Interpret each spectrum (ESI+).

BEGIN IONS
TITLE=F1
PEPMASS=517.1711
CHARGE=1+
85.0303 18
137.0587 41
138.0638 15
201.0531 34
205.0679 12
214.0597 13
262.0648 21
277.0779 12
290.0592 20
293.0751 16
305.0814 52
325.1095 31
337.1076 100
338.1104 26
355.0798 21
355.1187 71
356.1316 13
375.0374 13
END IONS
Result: The ion is C26H29O11+. Confidence 0.95. RT 3.5 min.
Assigned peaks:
  375.0374 C17H11O10+
  355.1187 C20H19O6+
  355.0798 C19H15O7+
  337.1076 C20H17O5+
  325.1095 C19H17O5+
  305.0814 C19H13O4+
  277.0779 C7H17O11+
  137.0587 C8H9O2+

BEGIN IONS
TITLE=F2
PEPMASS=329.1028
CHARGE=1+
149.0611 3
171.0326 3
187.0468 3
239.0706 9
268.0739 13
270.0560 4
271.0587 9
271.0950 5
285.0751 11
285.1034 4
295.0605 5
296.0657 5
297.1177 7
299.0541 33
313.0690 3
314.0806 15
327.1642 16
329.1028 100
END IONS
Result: C18H17O6+; most likely C18H16O6 as [M+H]+. No structure assigned. Confidence 0.93. RT 4.1 min.
Assigned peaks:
  329.1028 C18H17O6+ (precursor)
  313.0690 C17H13O6+ (CH4 lost)
  299.0541 C16H11O6+ (C2H6 lost)
  295.0605 C17H11O5+ (CH6O lost)
  285.0751 C16H13O5+ (C2H4O lost)
  271.0950 C16H15O4+ (C2H2O2 lost)
  271.0587 C15H11O5+ (C3H6O lost)
  239.0706 C15H11O3+ (C3H6O3 lost)
  149.0611 C9H9O2+

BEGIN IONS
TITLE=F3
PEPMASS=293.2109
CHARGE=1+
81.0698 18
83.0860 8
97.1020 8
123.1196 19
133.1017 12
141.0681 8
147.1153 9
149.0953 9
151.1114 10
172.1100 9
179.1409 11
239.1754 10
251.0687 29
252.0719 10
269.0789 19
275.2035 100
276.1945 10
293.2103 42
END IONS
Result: The ion is C18H29O3+. Confidence 0.99. RT 4.2 min.
Assigned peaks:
  293.2103 C18H29O3+ (precursor)
  275.2035 C18H27O2+ (H2O lost)
  151.1114 C10H15O+
  149.0953 C10H13O+
  133.1017 C10H13+
  97.1020 C7H13+
  83.0860 C6H11+
  81.0698 C6H9+

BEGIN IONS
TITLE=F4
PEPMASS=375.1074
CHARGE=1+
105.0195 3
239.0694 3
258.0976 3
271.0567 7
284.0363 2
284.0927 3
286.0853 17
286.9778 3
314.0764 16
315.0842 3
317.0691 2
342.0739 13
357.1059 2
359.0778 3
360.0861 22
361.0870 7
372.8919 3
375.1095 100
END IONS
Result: C19H19O8+; most likely C19H18O8 as [M+H]+. No structure assigned. Confidence 0.90. RT 4.4 min.
Assigned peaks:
  375.1095 C19H19O8+ (precursor)
  359.0778 C18H15O8+ (CH4 lost)
  317.0691 C16H13O7+ (C3H6O lost)
  315.0842 C17H15O6+ (C2H4O2 lost)
  239.0694 C15H11O3+
  105.0195 C3H5O4+

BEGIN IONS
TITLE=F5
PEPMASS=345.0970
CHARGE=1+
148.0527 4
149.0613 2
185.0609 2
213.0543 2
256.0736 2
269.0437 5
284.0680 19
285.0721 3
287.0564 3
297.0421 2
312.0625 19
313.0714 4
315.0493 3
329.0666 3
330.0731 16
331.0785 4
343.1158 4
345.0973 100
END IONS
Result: C18H17O7+; most likely C18H16O7 as [M+H]+. No structure assigned. Likely class: Flavonoids. Confidence 1.00. RT 4.9 min.
Assigned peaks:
  345.0973 C18H17O7+ (precursor)
  329.0666 C17H13O7+ (CH4 lost)
  315.0493 C16H11O7+ (C2H6 lost)
  313.0714 C17H13O6+ (CH4O lost)
  297.0421 C16H9O6+ (C2H8O lost)
  287.0564 C15H11O6+ (C3H6O lost)
  269.0437 C15H9O5+ (C3H8O2 lost)
  213.0543 C13H9O3+
  185.0609 C12H9O2+
  149.0613 C9H9O2+
Structure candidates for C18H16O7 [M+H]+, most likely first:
  Cirsilineol, COc1cc(-c2cc(=O)c3c(O)c(OC)c(OC)cc3o2)ccc1O (0.50)
  Eupatorin, COc1ccc(-c2cc(=O)c3c(O)c(OC)c(OC)cc3o2)cc1O (0.31)
  other (0.19)

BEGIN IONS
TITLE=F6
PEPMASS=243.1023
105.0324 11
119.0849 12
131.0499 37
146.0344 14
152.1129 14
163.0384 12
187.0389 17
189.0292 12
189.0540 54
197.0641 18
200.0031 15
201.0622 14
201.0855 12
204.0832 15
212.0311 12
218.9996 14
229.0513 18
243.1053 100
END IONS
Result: No annotation. RT 5.0 min.

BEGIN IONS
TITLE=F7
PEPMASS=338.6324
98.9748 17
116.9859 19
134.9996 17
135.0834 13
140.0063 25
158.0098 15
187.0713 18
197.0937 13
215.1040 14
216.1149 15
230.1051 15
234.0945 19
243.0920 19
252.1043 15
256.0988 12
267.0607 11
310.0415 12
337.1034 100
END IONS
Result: No confident match or formula. RT 5.3 min.

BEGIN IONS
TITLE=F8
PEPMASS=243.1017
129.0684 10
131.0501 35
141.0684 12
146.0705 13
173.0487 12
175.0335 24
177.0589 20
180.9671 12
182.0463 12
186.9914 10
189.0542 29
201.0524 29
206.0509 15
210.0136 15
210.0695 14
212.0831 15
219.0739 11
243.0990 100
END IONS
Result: Unassigned. RT 6.1 min.

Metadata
Species: Citrus sinensis
Mass spectrometer: maXis 4G
Study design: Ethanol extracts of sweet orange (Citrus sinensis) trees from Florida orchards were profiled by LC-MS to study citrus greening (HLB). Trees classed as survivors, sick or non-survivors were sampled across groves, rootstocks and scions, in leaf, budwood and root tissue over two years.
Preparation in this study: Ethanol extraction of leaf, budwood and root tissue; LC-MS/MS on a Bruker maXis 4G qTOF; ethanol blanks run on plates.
Setting: orchard grove
Strain: Temple scion
Disease rating: 3
Material: Roots
Extract: ethanol
Genotype: rootstock Cleopatra Mandarin
Title: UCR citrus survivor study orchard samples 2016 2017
